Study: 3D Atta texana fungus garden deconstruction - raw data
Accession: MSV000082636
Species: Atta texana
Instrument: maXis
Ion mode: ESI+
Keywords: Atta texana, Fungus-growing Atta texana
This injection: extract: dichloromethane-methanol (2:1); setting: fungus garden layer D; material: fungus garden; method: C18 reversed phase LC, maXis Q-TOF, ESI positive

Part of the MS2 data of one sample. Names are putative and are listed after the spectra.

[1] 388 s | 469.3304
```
    147.1172 / 13 = C11H15+
    149.0595 / 22 = C9H9O2+
    163.0749 / 12 = C10H11O2+
    175.1484 / 13 = C13H19+
    187.1498 / 12
    189.1629 / 44 = C14H21+
    205.1588 / 17 = C14H21O+
    217.1595 / 14 = C15H21O+
    233.1527 / 27 = C15H21O2+
    235.1675 / 14
    271.2066 / 10 = C19H27O+
    423.3257 / 38 = C29H43O2+ loss of CH2O2
    424.3278 / 13
    469.3298 / 100 = C30H45O4+ precursor
```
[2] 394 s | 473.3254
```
    121.1023 / 16
    133.1030 / 16
    135.1165 / 31 = C10H15+
    147.1186 / 16
    175.1501 / 30
    189.0910 / 21 = C12H13O2+
    191.1783 / 26 = C14H23+
    203.1794 / 40 = C15H23+
    217.1556 / 17
    340.2771 / 22 = C24H36O+•
    341.2801 / 24
    381.3141 / 80 = C27H41O+ loss of C2H4O4
    382.3183 / 15
    427.3205 / 100 = C28H43O3+ loss of CH2O2
```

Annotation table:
1 (469.3304): Ion formula C30H45O4+; adduct and structure open. Likely class: Prenol lipids.
2 (473.3254): Ion formula C29H45O5+; adduct and structure open.
Possible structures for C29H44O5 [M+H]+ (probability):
- CC1CCC2(C(=O)O)CCC3(C)C(=CCC4C56COC(O)(OC5)C(C)(C)C6CCC43C)C2C1C: 0.14
- other: 0.86
